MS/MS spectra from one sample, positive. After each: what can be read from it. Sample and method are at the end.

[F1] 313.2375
263.2005 (Intensität 1.00) C17H27O2+ (loss of CH6O2)
235.2056 (Intensität 0.18) C16H27O+ (loss of C2H6O3)
95.0855 (Intensität 0.10) C7H11+
109.1011 (Intensität 0.09) C8H13+
57.0699 (Intensität 0.09) C4H9+
217.1951 (Intensität 0.09) C16H25+ (loss of C2H8O4)
245.1900 (Intensität 0.07) C17H25O+ (loss of CH8O3)
83.0855 (Intensität 0.07) C6H11+
81.0699 (Intensität 0.07) C6H9+
281.2113 (Intensität 0.06) C17H29O3+ (loss of CH4O)
71.0855 (Intensität 0.06) C5H11+
69.0699 (Intensität 0.06) C5H9+
202.0777 (Intensität 0.06)
97.1011 (Intensität 0.05) C7H13+
121.1011 (Intensität 0.05)
123.1168 (Intensität 0.05) C9H15+
227.1795 (Intensität 0.04) C17H23+ (loss of CH10O4)
181.0834 (Intensität 0.04)
165.1274 (Intensität 0.04) C11H17O+
85.1012 (Intensität 0.04) C6H13+
147.1168 (Intensität 0.04)
151.1117 (Intensität 0.04)
What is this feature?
Ion C18H33O4+, likely [M+H]+ of C18H32O4; structure open. Estimated probability 0.84. RT = 10.2 min

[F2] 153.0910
111.0804 (Intensität 1.00) C7H11O+ (loss of C2H2O)
153.0910 (Intensität 0.68) C9H13O2+ (precursor)
93.0698 (Intensität 0.48) C7H9+ (loss of C2H4O2)
43.0178 (Intensität 0.23) C2H3O+
107.0854 (Intensität 0.20) C8H11+ (loss of CH2O2)
95.0491 (Intensität 0.19) C6H7O+ (loss of C3H6O)
125.0960 (Intensität 0.14) C8H13O+ (loss of CO)
135.0804 (Intensität 0.12) C9H11O+ (loss of H2O)
135.1167 (Intensität 0.09)
95.0854 (Intensität 0.08) C7H11+ (loss of C2H2O2)
111.0440 (Intensität 0.07) C6H7O2+ (loss of C3H6)
69.0699 (Intensität 0.06) C5H9+ (loss of C4H4O2)
109.1011 (Intensität 0.06) C8H13+ (loss of CO2)
97.0647 (Intensität 0.06) C6H9O+ (loss of C3H4O)
83.0492 (Intensität 0.04) C5H7O+ (loss of C4H6O)
109.0647 (Intensität 0.04) C7H9O+ (loss of C2H4O)
81.0699 (Intensität 0.04)
91.0542 (Intensität 0.04)
67.0542 (Intensität 0.04)
79.0543 (Intensität 0.03)
57.0335 (Intensität 0.03)
135.0441 (Intensität 0.03)
Identity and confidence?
Composition C9H13O2+; not identified further. Estimated probability 0.99. RT = 10.2 min

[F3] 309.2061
109.1011 (Intensität 1.00) C8H13+
277.2162 (Intensität 0.78)
123.0804 (Intensität 0.74)
95.0855 (Intensität 0.71) C7H11+
121.1011 (Intensität 0.63)
69.0699 (Intensität 0.55) C5H9+
83.0855 (Intensität 0.52) C6H11+
123.1168 (Intensität 0.51) C9H15+
81.0699 (Intensität 0.48) C6H9+
107.0855 (Intensität 0.41) C8H11+
135.1168 (Intensität 0.41) C10H15+
277.1797 (Intensität 0.37) C17H25O3+ (loss of CH4O)
59.0492 (Intensität 0.35) C3H7O+
149.1324 (Intensität 0.33) C11H17+
137.0597 (Intensität 0.33) C8H9O2+
137.0960 (Intensität 0.32)
57.0699 (Intensität 0.29) C4H9+
133.1012 (Intensität 0.29) C10H13+
202.0777 (Intensität 0.29)
193.1223 (Intensität 0.27) C12H17O2+
147.1168 (Intensität 0.26) C11H15+
97.1011 (Intensität 0.26) C7H13+
Identity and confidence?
Composition C18H29O4+; not identified further. Estimated probability 0.91. RT = 10.2 min

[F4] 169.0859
109.0647 (Intensität 1.00) C7H9O+ (loss of C2H4O2)
123.0804 (Intensität 0.49)
81.0699 (Intensität 0.35) C6H9+ (loss of C3H4O3)
169.0859 (Intensität 0.27) C9H13O3+ (precursor)
111.0440 (Intensität 0.19) C6H7O2+ (loss of C3H6O)
43.0178 (Intensität 0.13) C2H3O+
127.0754 (Intensität 0.11) C7H11O2+ (loss of C2H2O)
95.0855 (Intensität 0.08) C7H11+ (loss of C2H2O3)
123.1168 (Intensität 0.08)
109.1011 (Intensität 0.07)
141.0910 (Intensität 0.06) C8H13O2+ (loss of CO)
99.0804 (Intensität 0.05) C6H11O+ (loss of C3H2O2)
113.0596 (Intensität 0.05) C6H9O2+ (loss of C3H4O)
85.0648 (Intensität 0.05) C5H9O+ (loss of C4H4O2)
151.0754 (Intensität 0.05) C9H11O2+ (loss of H2O)
151.1119 (Intensität 0.04)
69.0335 (Intensität 0.03)
95.0491 (Intensität 0.03)
57.0335 (Intensität 0.02)
111.0804 (Intensität 0.02)
93.0698 (Intensität 0.02)
79.0542 (Intensität 0.02)
Best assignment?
Composition C9H13O3+; not identified further. Estimated probability 1.00. RT = 10.1 min

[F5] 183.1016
123.0804 (Intensität 1.00)
95.0855 (Intensität 0.37) C7H11+ (loss of C3H4O3)
183.1016 (Intensität 0.24) C10H15O3+ (precursor)
137.0961 (Intensität 0.22)
113.0597 (Intensität 0.17) C6H9O2+ (loss of C4H6O)
109.1011 (Intensität 0.14) C8H13+ (loss of C2H2O3)
165.0910 (Intensität 0.13) C10H13O2+ (loss of H2O)
123.1168 (Intensität 0.13)
113.9636 (Intensität 0.13)
125.0597 (Intensität 0.12) C7H9O2+ (loss of C3H6O)
109.0648 (Intensität 0.10) C7H9O+ (loss of C3H6O2)
119.0855 (Intensität 0.09) C9H11+ (loss of CH2O2 + H2O)
43.0179 (Intensität 0.09) C2H3O+
81.0699 (Intensität 0.09) C6H9+
125.0961 (Intensität 0.07) C8H13O+ (loss of C2H2O2)
107.0855 (Intensität 0.06) C8H11+ (loss of C2H4O3)
57.0335 (Intensität 0.06) C3H5O+
121.1012 (Intensität 0.06)
154.9902 (Intensität 0.05)
71.0491 (Intensität 0.05) C4H7O+
69.0699 (Intensität 0.05) C5H9+
165.1274 (Intensität 0.04)
What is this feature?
Ion C10H15O3+, likely [M+H]+ of C10H14O3; structure open. Estimated probability 0.86. RT = 10.2 min

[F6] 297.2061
209.1899 (Intensität 1.00) C14H25O+ (loss of C3H4O3)
111.0440 (Intensität 0.86) C6H7O2+
283.1904 (Intensität 0.80) C16H27O4+ (loss of CH2)
265.1798 (Intensität 0.67) C16H25O3+ (loss of CH4O)
237.1849 (Intensität 0.51) C15H25O2+ (loss of C2H4O2)
95.0855 (Intensität 0.40) C7H11+
202.0777 (Intensität 0.35)
109.1011 (Intensität 0.32) C8H13+
121.1011 (Intensität 0.27)
81.0699 (Intensität 0.22) C6H9+
135.1168 (Intensität 0.20) C10H15+
107.0854 (Intensität 0.20) C8H11+
191.1794 (Intensität 0.19) C14H23+
83.0491 (Intensität 0.16) C5H7O+
93.0698 (Intensität 0.16) C7H9+
279.2320 (Intensität 0.14)
219.1743 (Intensität 0.14) C15H23O+ (loss of C2H6O3)
247.1691 (Intensität 0.14) C16H23O2+ (loss of CH6O2)
85.0284 (Intensität 0.14) C4H5O2+
137.0961 (Intensität 0.13)
83.0855 (Intensität 0.13) C6H11+
281.0510 (Intensität 0.12)
Identity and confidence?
Composition C17H29O4+; not identified further. Estimated probability 0.97. RT = 10.1 min

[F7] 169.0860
109.0647 (Intensität 1.00) C7H9O+ (loss of C2H4O2)
123.0804 (Intensität 0.42)
81.0699 (Intensität 0.33) C6H9+ (loss of C3H4O3)
169.0859 (Intensität 0.26) C9H13O3+ (precursor)
111.0440 (Intensität 0.18) C6H7O2+ (loss of C3H6O)
43.0178 (Intensität 0.13) C2H3O+
127.0753 (Intensität 0.10) C7H11O2+ (loss of C2H2O)
95.0855 (Intensität 0.07) C7H11+ (loss of C2H2O3)
123.1168 (Intensität 0.07)
109.1011 (Intensität 0.06)
141.0910 (Intensität 0.05) C8H13O2+ (loss of CO)
151.0753 (Intensität 0.05) C9H11O2+ (loss of H2O)
99.0804 (Intensität 0.05) C6H11O+ (loss of C3H2O2)
113.0596 (Intensität 0.05) C6H9O2+ (loss of C3H4O)
151.1117 (Intensität 0.04)
111.0804 (Intensität 0.03)
79.0542 (Intensität 0.02)
95.0491 (Intensität 0.02)
69.0335 (Intensität 0.02)
107.0855 (Intensität 0.02)
85.0648 (Intensität 0.02)
69.0699 (Intensität 0.02)
Which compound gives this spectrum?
Ion C9H13O3+, likely [M+H]+ of C9H12O3; structure open. Estimated probability 0.83. RT = 10.0 min.
Ranked candidates for C9H12O3 [M+H]+: 3-methyl-2-(3-oxobutyl)-2H-furan-5-one, CC(=O)CCC1OC(=O)C=C1C, p=0.27 | 3,5-dimethyl-5-(2-oxopropyl)furan-2-one, CC(=O)CC1(C)C=C(C)C(=O)O1, p=0.14 | CC(=O)CCC1=C(C)COC1=O (in silico), p=0.05 | other, p=0.54

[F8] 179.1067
179.1067 (Intensität 1.00) C11H15O2+ (precursor)
137.0961 (Intensität 0.78)
121.1012 (Intensität 0.22)
43.0179 (Intensität 0.21) C2H3O+
109.1012 (Intensität 0.21) C8H13+ (loss of C3H2O2)
95.0855 (Intensität 0.21) C7H11+ (loss of C4H4O2)
161.0961 (Intensität 0.19) C11H13O+ (loss of H2O)
133.1012 (Intensität 0.16) C10H13+ (loss of CH2O2)
119.0855 (Intensität 0.14) C9H11+ (loss of C2H4O2)
81.0699 (Intensität 0.11) C6H9+ (loss of C5H6O2)
136.0883 (Intensität 0.10) C9H12O+•
123.1168 (Intensität 0.10) C9H15+ (loss of C2O2)
161.1325 (Intensität 0.09)
151.1118 (Intensität 0.07) C10H15O+ (loss of CO)
121.0648 (Intensität 0.06) C8H9O+ (loss of C3H6O)
105.0698 (Intensität 0.06) C8H9+ (loss of C3H6O2)
123.0804 (Intensität 0.06)
93.0699 (Intensität 0.05) C7H9+ (loss of C4H6O2)
67.0543 (Intensität 0.05) C5H7+
107.0855 (Intensität 0.05) C8H11+ (loss of C3H4O2)
109.0648 (Intensität 0.04) C7H9O+ (loss of C4H6O)
137.1325 (Intensität 0.04)
What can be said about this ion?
Composition C11H15O2+; not identified further. Likely class: Organooxygen compounds. Estimated probability 1.00. RT = 10.2 min

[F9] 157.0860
97.0648 (Intensität 1.00) C6H9O+ (loss of C2H4O2)
43.0178 (Intensität 0.53) C2H3O+
69.0699 (Intensität 0.46) C5H9+ (loss of C3H4O3)
99.0440 (Intensität 0.46) C5H7O2+ (loss of C3H6O)
142.0777 (Intensität 0.45)
111.0804 (Intensität 0.33) C7H11O+ (loss of CH2O2)
157.0859 (Intensität 0.26) C8H13O3+ (precursor)
55.0543 (Intensität 0.26) C4H7+
99.0804 (Intensität 0.24) C6H11O+ (loss of C2H2O2)
125.0597 (Intensität 0.24) C7H9O2+ (loss of CH4O)
83.0855 (Intensität 0.23) C6H11+ (loss of C2H2O3)
139.0753 (Intensität 0.20) C8H11O2+ (loss of H2O)
115.0753 (Intensität 0.20) C6H11O2+ (loss of C2H2O)
97.1012 (Intensität 0.19)
85.0284 (Intensität 0.19) C4H5O2+ (loss of C4H8O)
121.1012 (Intensität 0.19)
139.1117 (Intensität 0.18)
73.0648 (Intensität 0.17) C4H9O+ (loss of C4H4O2)
129.0699 (Intensität 0.17)
111.1168 (Intensität 0.16)
95.0856 (Intensität 0.13) C7H11+ (loss of CH2O3)
101.0596 (Intensität 0.13) C5H9O2+ (loss of C3H4O)
Best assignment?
Composition C8H13O3+; not identified further. Estimated probability 1.00. RT = 10.1 min

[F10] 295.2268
263.2005 (Intensität 1.00) C17H27O2+ (loss of CH4O)
109.1011 (Intensität 0.79) C8H13+
295.2267 (Intensität 0.69) C18H31O3+ (precursor)
95.0855 (Intensität 0.61) C7H11+
123.0804 (Intensität 0.56)
149.1325 (Intensität 0.51) C11H17+
69.0699 (Intensität 0.42) C5H9+
123.1168 (Intensität 0.38) C9H15+
97.0648 (Intensität 0.37) C6H9O+
137.0961 (Intensität 0.35)
83.0855 (Intensität 0.34) C6H11+
121.1011 (Intensität 0.34)
107.0855 (Intensität 0.33) C8H11+
81.0699 (Intensität 0.30) C6H9+
277.2162 (Intensität 0.30) C18H29O2+ (loss of H2O)
235.2056 (Intensität 0.29) C16H27O+ (loss of C2H4O2)
202.0777 (Intensität 0.28)
119.0855 (Intensität 0.25) C9H11+
135.1168 (Intensität 0.24) C10H15+
97.1012 (Intensität 0.21) C7H13+
99.0440 (Intensität 0.20) C5H7O2+
161.1325 (Intensität 0.20) C12H17+
Which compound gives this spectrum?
Composition C18H31O3+; not identified further. Estimated probability 1.00. RT = 10.2 min

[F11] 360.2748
129.0182 (Intensität 1.00) C5H5O4+
185.0808 (Intensität 0.55) C9H13O4+
265.2162 (Intensität 0.52) C17H29O2+ (loss of C2H9NO3)
95.0855 (Intensität 0.25) C7H11+
109.1011 (Intensität 0.22) C8H13+
215.1794 (Intensität 0.20) C16H23+
233.1899 (Intensität 0.20) C16H25O+
202.0777 (Intensität 0.17)
81.0699 (Intensität 0.17) C6H9+
279.1954 (Intensität 0.16) C17H27O3+ (loss of C2H11NO2)
297.2061 (Intensität 0.15) C17H29O4+ (loss of C2H9NO)
261.1848 (Intensität 0.15) C17H25O2+ (loss of C2H13NO3)
119.0855 (Intensität 0.15) C9H11+
135.1168 (Intensität 0.13) C10H15+
311.2217 (Intensität 0.13) C18H31O4+ (loss of CH7NO)
123.1168 (Intensität 0.11) C9H15+
121.1011 (Intensität 0.10)
67.0542 (Intensität 0.09) C5H7+
251.2005 (Intensität 0.09) C16H27O2+
157.0131 (Intensität 0.09)
97.0648 (Intensität 0.09) C6H9O+
235.2056 (Intensität 0.08) C16H27O+
What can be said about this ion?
Ion C19H38NO5+, likely [M+NH4]+ of C19H34O5; structure open. Estimated probability 0.93. RT = 10.2 min

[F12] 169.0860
109.0647 (Intensität 1.00) C7H9O+ (loss of C2H4O2)
123.0804 (Intensität 0.42)
81.0699 (Intensität 0.33) C6H9+ (loss of C3H4O3)
169.0859 (Intensität 0.28) C9H13O3+ (precursor)
111.0440 (Intensität 0.18) C6H7O2+ (loss of C3H6O)
43.0178 (Intensität 0.13) C2H3O+
127.0753 (Intensität 0.12) C7H11O2+ (loss of C2H2O)
95.0855 (Intensität 0.08) C7H11+ (loss of C2H2O3)
123.1168 (Intensität 0.07)
141.0910 (Intensität 0.05) C8H13O2+ (loss of CO)
109.1011 (Intensität 0.05)
151.0753 (Intensität 0.05) C9H11O2+ (loss of H2O)
99.0804 (Intensität 0.05) C6H11O+ (loss of C3H2O2)
113.0597 (Intensität 0.04) C6H9O2+ (loss of C3H4O)
151.1117 (Intensität 0.04)
95.0491 (Intensität 0.03)
79.0542 (Intensität 0.02)
69.0335 (Intensität 0.02)
111.0805 (Intensität 0.02)
85.0647 (Intensität 0.02)
93.0698 (Intensität 0.02)
69.0699 (Intensität 0.02)
What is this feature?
Composition C9H13O3+; not identified further. Estimated probability 1.00. RT = 10.2 min

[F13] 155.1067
95.0855 (Intensität 1.00) C7H11+ (loss of C2H4O2)
109.1011 (Intensität 1.00) C8H13+ (loss of CH2O2)
137.0961 (Intensität 0.52)
155.1066 (Intensität 0.45) C9H15O2+ (precursor)
43.0178 (Intensität 0.39) C2H3O+
97.0647 (Intensität 0.39) C6H9O+ (loss of C3H6O)
109.0647 (Intensität 0.33) C7H9O+ (loss of C2H6O)
67.0542 (Intensität 0.24) C5H7+ (loss of C4H8O2)
81.0699 (Intensität 0.19) C6H9+ (loss of C3H6O2)
113.0960 (Intensität 0.18) C7H13O+ (loss of C2H2O)
113.0597 (Intensität 0.17) C6H9O2+ (loss of C3H6)
95.0491 (Intensität 0.16) C6H7O+ (loss of C3H8O)
123.0804 (Intensität 0.12)
137.0597 (Intensität 0.10)
113.9636 (Intensität 0.10)
111.0804 (Intensität 0.09) C7H11O+ (loss of C2H4O)
85.0648 (Intensität 0.08) C5H9O+ (loss of C4H6O)
99.0440 (Intensität 0.08) C5H7O2+ (loss of C4H8)
93.0699 (Intensität 0.07) C7H9+ (loss of C2H6O2)
69.0699 (Intensität 0.06) C5H9+ (loss of C4H6O2)
99.0804 (Intensität 0.05) C6H11O+ (loss of C3H4O)
55.0542 (Intensität 0.05) C4H7+
Best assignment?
Composition C9H15O2+; not identified further. Estimated probability 1.00. RT = 10.2 min

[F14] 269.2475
109.1011 (Intensität 1.00) C8H13+
69.0699 (Intensität 0.73) C5H9+
123.1168 (Intensität 0.72) C9H15+
137.1325 (Intensität 0.39) C10H17+
95.0855 (Intensität 0.38) C7H11+
83.0855 (Intensität 0.35) C6H11+
191.1794 (Intensität 0.27) C14H23+ (loss of C3H10O2)
111.1168 (Intensität 0.27) C8H15+
127.1117 (Intensität 0.25) C8H15O+
149.1325 (Intensität 0.24)
121.1012 (Intensität 0.24)
97.1012 (Intensität 0.23) C7H13+
163.1481 (Intensität 0.22)
135.1168 (Intensität 0.22) C10H15+
81.0699 (Intensität 0.21) C6H9+
85.0648 (Intensität 0.19) C5H9O+
233.2264 (Intensität 0.16) C17H29+ (loss of 2 H2O)
107.0855 (Intensität 0.16) C8H11+
151.1481 (Intensität 0.14) C11H19+
202.0777 (Intensität 0.13)
177.1638 (Intensität 0.11)
269.2476 (Intensität 0.11) C17H33O2+ (precursor)
Identity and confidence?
Ion C17H33O2+, likely [M+H]+ of C17H32O2; structure open. Estimated probability 0.86. RT = 10.2 min.
Ranked candidates for C17H32O2 [M+H]+: CC(O)CC1C(C)(O)CCC2C(C)(C)CCCC21C, p=0.16 | other, p=0.84

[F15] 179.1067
179.1066 (Intensität 1.00) C11H15O2+ (precursor)
137.0961 (Intensität 0.75)
121.1011 (Intensität 0.20)
95.0855 (Intensität 0.19) C7H11+ (loss of C4H4O2)
161.0961 (Intensität 0.18) C11H13O+ (loss of H2O)
43.0178 (Intensität 0.16) C2H3O+
109.1011 (Intensität 0.16) C8H13+ (loss of C3H2O2)
133.1011 (Intensität 0.15) C10H13+ (loss of CH2O2)
119.0855 (Intensität 0.11) C9H11+ (loss of C2H4O2)
81.0699 (Intensität 0.11) C6H9+ (loss of C5H6O2)
161.1325 (Intensität 0.10)
136.0882 (Intensität 0.09) C9H12O+•
123.1167 (Intensität 0.09) C9H15+ (loss of C2O2)
123.0804 (Intensität 0.07)
151.1117 (Intensität 0.07) C10H15O+ (loss of CO)
121.0647 (Intensität 0.07) C8H9O+ (loss of C3H6O)
105.0698 (Intensität 0.06) C8H9+ (loss of C3H6O2)
93.0698 (Intensität 0.06) C7H9+ (loss of C4H6O2)
107.0854 (Intensität 0.05) C8H11+ (loss of C3H4O2)
109.0647 (Intensität 0.05) C7H9O+ (loss of C4H6O)
135.1168 (Intensität 0.04) C10H15+ (loss of CO2)
137.0597 (Intensität 0.04) C8H9O2+ (loss of C3H6)
Which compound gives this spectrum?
Composition C11H15O2+; not identified further. Likely class: Organooxygen compounds. Estimated probability 1.00. RT = 10.1 min

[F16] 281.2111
249.1849 (Intensität 1.00)
109.1011 (Intensität 0.88) C8H13+
95.0855 (Intensität 0.81) C7H11+
133.1012 (Intensität 0.73) C10H13+
69.0699 (Intensität 0.68) C5H9+
123.0804 (Intensität 0.62)
83.0855 (Intensität 0.57) C6H11+
203.1794 (Intensität 0.57) C15H23+ (loss of C2H6O3)
121.1011 (Intensität 0.56)
81.0699 (Intensität 0.55) C6H9+
123.1168 (Intensität 0.54) C9H15+
137.0961 (Intensität 0.49)
263.2006 (Intensität 0.48) C17H27O2+ (loss of H2O)
107.0855 (Intensität 0.46) C8H11+
119.0855 (Intensität 0.42) C9H11+
281.2111 (Intensität 0.41) C17H29O3+ (precursor)
147.1169 (Intensität 0.38) C11H15+
202.0777 (Intensität 0.34)
57.0699 (Intensität 0.32) C4H9+
221.1900 (Intensität 0.31)
231.1743 (Intensität 0.31)
135.1168 (Intensität 0.31) C10H15+
Best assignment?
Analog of Walleminone (C=C1CC(O)C(O)C(C)C(=O)CC2C1CC2(C)C); mass difference +28.0313, +C2H4. That gives C17H28O3 ([M+H]+). The link is tentative. RT = 10.1 min

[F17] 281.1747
249.1485 (Intensität 1.00) C15H21O3+ (loss of CH4O)
249.1848 (Intensität 0.61)
207.1379 (Intensität 0.44) C13H19O2+ (loss of C3H6O2)
221.1899 (Intensität 0.22)
281.1745 (Intensität 0.18) C16H25O4+ (precursor)
202.0777 (Intensität 0.16)
57.0699 (Intensität 0.14) C4H9+
109.1011 (Intensität 0.13) C8H13+
123.0804 (Intensität 0.12)
165.0910 (Intensität 0.11) C10H13O2+
137.0961 (Intensität 0.11)
95.0855 (Intensität 0.11) C7H11+
123.1168 (Intensität 0.10) C9H15+
135.1168 (Intensität 0.10) C10H15+
111.0440 (Intensität 0.09) C6H7O2+
81.0699 (Intensität 0.08) C6H9+
203.1794 (Intensität 0.08) C15H23+ (loss of CH2O4)
69.0698 (Intensität 0.08) C5H9+
83.0855 (Intensität 0.07) C6H11+
121.1011 (Intensität 0.07)
107.0854 (Intensität 0.06) C8H11+
133.1011 (Intensität 0.06) C10H13+
Annotation?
Ion C16H25O4+, likely [M+H]+ of C16H24O4; structure open. Estimated probability 0.98. RT = 10.0 min

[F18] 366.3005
349.2737 (Intensität 1.00) C22H37O3+ (loss of NH3)
331.2632 (Intensität 0.51) C22H35O2+ (loss of H2O + NH3)
303.2682 (Intensität 0.44) C21H35O+ (loss of CH5NO2)
57.0699 (Intensität 0.33) C4H9+
95.0855 (Intensität 0.29) C7H11+
109.1011 (Intensität 0.27) C8H13+
81.0699 (Intensität 0.26) C6H9+
321.2788 (Intensität 0.25) C21H37O2+ (loss of CH3NO)
83.0855 (Intensität 0.22) C6H11+
69.0699 (Intensität 0.22) C5H9+
121.1011 (Intensität 0.18)
97.0647 (Intensität 0.18) C6H9O+
127.1117 (Intensität 0.17) C8H15O+
179.1430 (Intensität 0.16) C12H19O+
67.0542 (Intensität 0.14) C5H7+
123.0804 (Intensität 0.14)
123.1168 (Intensität 0.13) C9H15+
107.0855 (Intensität 0.12) C8H11+
95.0491 (Intensität 0.12) C6H7O+
93.0698 (Intensität 0.12) C7H9+
135.1168 (Intensität 0.12) C10H15+
202.0777 (Intensität 0.11)
Annotation?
Composition C22H40NO3+; not identified further. Estimated probability 1.00. RT = 10.2 min

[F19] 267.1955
109.0647 (Intensität 1.00) C7H9O+
109.1011 (Intensität 0.76) C8H13+
95.0855 (Intensität 0.73) C7H11+
235.1692 (Intensität 0.73) C15H23O2+ (loss of CH4O)
121.1011 (Intensität 0.71)
81.0699 (Intensität 0.61) C6H9+
123.0804 (Intensität 0.60)
69.0699 (Intensität 0.49) C5H9+
83.0855 (Intensität 0.48) C6H11+
107.0855 (Intensität 0.46) C8H11+
93.0698 (Intensität 0.43) C7H9+
135.1168 (Intensität 0.37) C10H15+
133.1011 (Intensität 0.36) C10H13+
97.1011 (Intensität 0.36) C7H13+
147.1168 (Intensität 0.35) C11H15+
123.1167 (Intensität 0.35) C9H15+
267.1953 (Intensität 0.34) C16H27O3+ (precursor)
119.0855 (Intensität 0.32) C9H11+
249.1848 (Intensität 0.29) C16H25O2+ (loss of H2O)
125.0960 (Intensität 0.27) C8H13O+
137.0961 (Intensität 0.24)
179.1430 (Intensität 0.24) C12H19O+ (loss of C4H8O2)
What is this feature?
Composition C16H27O3+; not identified further. Estimated probability 1.00. RT = 10.1 min

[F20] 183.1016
123.0804 (Intensität 1.00)
95.0855 (Intensität 0.39) C7H11+ (loss of C3H4O3)
137.0961 (Intensität 0.26)
183.1016 (Intensität 0.23) C10H15O3+ (precursor)
57.0699 (Intensität 0.17) C4H9+
109.1011 (Intensität 0.17) C8H13+ (loss of C2H2O3)
113.9636 (Intensität 0.16)
113.0597 (Intensität 0.15) C6H9O2+ (loss of C4H6O)
123.1168 (Intensität 0.14)
165.0910 (Intensität 0.14) C10H13O2+ (loss of H2O)
125.0597 (Intensität 0.13) C7H9O2+ (loss of C3H6O)
109.0647 (Intensität 0.11) C7H9O+ (loss of C3H6O2)
81.0699 (Intensität 0.11) C6H9+
119.0855 (Intensität 0.11) C9H11+ (loss of CH2O2 + H2O)
125.0960 (Intensität 0.08) C8H13O+ (loss of C2H2O2)
43.0179 (Intensität 0.08) C2H3O+
154.9902 (Intensität 0.08)
107.0855 (Intensität 0.06) C8H11+ (loss of C2H4O3)
121.1012 (Intensität 0.06)
67.0542 (Intensität 0.06) C5H7+
127.1117 (Intensität 0.06) C8H15O+ (loss of C2O2)
57.0335 (Intensität 0.05) C3H5O+
What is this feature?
Ion C10H15O3+, likely [M+H]+ of C10H14O3; structure open. Estimated probability 0.86. RT = 10.1 min

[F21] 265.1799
95.0855 (Intensität 1.00) C7H11+
111.0440 (Intensität 0.83) C6H7O2+
81.0699 (Intensität 0.73) C6H9+
109.1011 (Intensität 0.66) C8H13+
67.0542 (Intensität 0.58) C5H7+
121.1011 (Intensität 0.49)
209.1900 (Intensität 0.45)
265.1797 (Intensität 0.39) C16H25O3+ (precursor)
107.0855 (Intensität 0.38) C8H11+
135.1168 (Intensität 0.36) C10H15+
83.0491 (Intensität 0.35) C5H7O+
69.0699 (Intensität 0.33) C5H9+
93.0699 (Intensität 0.32) C7H9+
123.1168 (Intensität 0.30) C9H15+
83.0855 (Intensität 0.29) C6H11+
149.1325 (Intensität 0.28) C11H17+
123.0804 (Intensität 0.27)
133.1012 (Intensität 0.25) C10H13+
97.0648 (Intensität 0.25) C6H9O+
137.0961 (Intensität 0.25)
119.0855 (Intensität 0.24) C9H11+
247.1692 (Intensität 0.18) C16H23O2+ (loss of H2O)
Which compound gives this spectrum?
Level 3: related to the [M+H]+ ion of b-Caryophyllene oxide, C=C1CCC2OC2(C)CCC2C1CC2(C)C, with +CO2 (+43.9898 Da). Likely C16H24O3, observed as [M+H]+. The formula is firmer than the structure. RT = 10.1 min

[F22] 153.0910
111.0804 (Intensität 1.00) C7H11O+ (loss of C2H2O)
153.0910 (Intensität 0.73) C9H13O2+ (precursor)
93.0699 (Intensität 0.54) C7H9+ (loss of C2H4O2)
43.0179 (Intensität 0.25) C2H3O+
107.0855 (Intensität 0.24) C8H11+ (loss of CH2O2)
95.0491 (Intensität 0.17) C6H7O+ (loss of C3H6O)
125.0961 (Intensität 0.15) C8H13O+ (loss of CO)
135.0804 (Intensität 0.14) C9H11O+ (loss of H2O)
135.1168 (Intensität 0.10)
111.0440 (Intensität 0.08) C6H7O2+ (loss of C3H6)
95.0855 (Intensität 0.08) C7H11+ (loss of C2H2O2)
97.0648 (Intensität 0.07) C6H9O+ (loss of C3H4O)
69.0699 (Intensität 0.07) C5H9+ (loss of C4H4O2)
109.1011 (Intensität 0.07) C8H13+ (loss of CO2)
125.0597 (Intensität 0.05) C7H9O2+ (loss of C2H4)
81.0699 (Intensität 0.05) C6H9+ (loss of C3H4O2)
83.0492 (Intensität 0.05) C5H7O+ (loss of C4H6O)
67.0542 (Intensität 0.04) C5H7+ (loss of C4H6O2)
109.0647 (Intensität 0.04)
79.0542 (Intensität 0.04)
83.0855 (Intensität 0.03)
91.0541 (Intensität 0.03)
What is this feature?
Composition C9H13O2+; not identified further. Estimated probability 0.99. RT = 10.1 min

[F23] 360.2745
279.1955 (Intensität 1.00) C17H27O3+ (loss of C2H11NO2)
265.2162 (Intensität 1.00) C17H29O2+ (loss of C2H9NO3)
311.2218 (Intensität 0.55) C18H31O4+ (loss of CH7NO)
261.1849 (Intensität 0.47) C17H25O2+ (loss of C2H13NO3)
215.1794 (Intensität 0.45) C16H23+
233.1900 (Intensität 0.44) C16H25O+
109.1011 (Intensität 0.36) C8H13+
153.0910 (Intensität 0.34) C9H13O2+
95.0855 (Intensität 0.31) C7H11+
81.0699 (Intensität 0.30) C6H9+
121.1012 (Intensität 0.19)
202.0777 (Intensität 0.17)
251.2005 (Intensität 0.16) C16H27O2+
123.1168 (Intensität 0.16) C9H15+
135.1168 (Intensität 0.15) C10H15+
139.0754 (Intensität 0.14) C8H11O2+
133.1011 (Intensität 0.13) C10H13+
151.1117 (Intensität 0.13) C10H15O+
235.2057 (Intensität 0.12) C16H27O+
203.1278 (Intensität 0.12) C10H19O4+
139.1117 (Intensität 0.12) C9H15O+
67.0542 (Intensität 0.11) C5H7+
Which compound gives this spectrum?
Composition C19H38NO5+; not identified further. Estimated probability 1.00. RT = 10.1 min

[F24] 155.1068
95.0855 (Intensität 1.00) C7H11+ (loss of C2H4O2)
109.1011 (Intensität 0.88) C8H13+ (loss of CH2O2)
137.0961 (Intensität 0.49)
155.1066 (Intensität 0.46) C9H15O2+ (precursor)
97.0647 (Intensität 0.40) C6H9O+ (loss of C3H6O)
109.0648 (Intensität 0.37) C7H9O+ (loss of C2H6O)
43.0178 (Intensität 0.35) C2H3O+
67.0542 (Intensität 0.22) C5H7+ (loss of C4H8O2)
81.0699 (Intensität 0.20) C6H9+ (loss of C3H6O2)
113.0961 (Intensität 0.17) C7H13O+ (loss of C2H2O)
95.0491 (Intensität 0.15) C6H7O+ (loss of C3H8O)
113.9636 (Intensität 0.15)
123.0804 (Intensität 0.13)
113.0597 (Intensität 0.13) C6H9O2+ (loss of C3H6)
111.0804 (Intensität 0.09) C7H11O+ (loss of C2H4O)
137.0597 (Intensität 0.09)
85.0648 (Intensität 0.09) C5H9O+ (loss of C4H6O)
69.0699 (Intensität 0.08) C5H9+ (loss of C4H6O2)
99.0440 (Intensität 0.08) C5H7O2+ (loss of C4H8)
93.0699 (Intensität 0.07) C7H9+ (loss of C2H6O2)
127.0753 (Intensität 0.07) C7H11O2+ (loss of C2H4)
57.0335 (Intensität 0.06) C3H5O+ (loss of C6H10O)
What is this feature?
Composition C9H15O2+; not identified further. Estimated probability 1.00. RT = 10.1 min

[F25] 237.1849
237.1849 (Intensität 1.00) C15H25O2+ (precursor)
179.1067 (Intensität 0.99) C11H15O2+ (loss of C4H10)
137.0961 (Intensität 0.78)
121.1011 (Intensität 0.62)
109.1011 (Intensität 0.53) C8H13+
95.0855 (Intensität 0.48) C7H11+
123.0804 (Intensität 0.44)
107.0855 (Intensität 0.44) C8H11+
177.1274 (Intensität 0.40) C12H17O+ (loss of C3H8O)
159.1168 (Intensität 0.36) C12H15+ (loss of C3H10O2)
219.1743 (Intensität 0.35) C15H23O+ (loss of H2O)
179.1430 (Intensität 0.32) C12H19O+ (loss of C3H6O)
135.1168 (Intensität 0.31) C10H15+
161.1325 (Intensität 0.30) C12H17+ (loss of C3H8O2)
69.0699 (Intensität 0.29) C5H9+
177.1638 (Intensität 0.28) C13H21+ (loss of C2H4O2)
219.1380 (Intensität 0.25)
83.0855 (Intensität 0.25) C6H11+
81.0699 (Intensität 0.25) C6H9+
202.0777 (Intensität 0.25)
163.1481 (Intensität 0.24) C12H19+ (loss of C3H6O2)
125.0961 (Intensität 0.23) C8H13O+
What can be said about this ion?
Composition C15H25O2+; not identified further. Likely class: Prenol lipids. Estimated probability 1.00. RT = 10.1 min

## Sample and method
Mass spectrometer: Orbitrap Exploris 120
Study design: Interlaboratory LC-MS comparison of marine dissolved organic matter and algal extracts. Samples include an algal extract, a marine DOM sample, and mixtures of the two at different ratios, measured in triplicate with blanks and QC.
Preparation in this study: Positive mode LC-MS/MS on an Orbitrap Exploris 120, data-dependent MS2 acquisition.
Material: marine dissolved organic matter
Method: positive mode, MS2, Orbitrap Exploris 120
Project: DOM Interlab LCMS Study - Lab 19
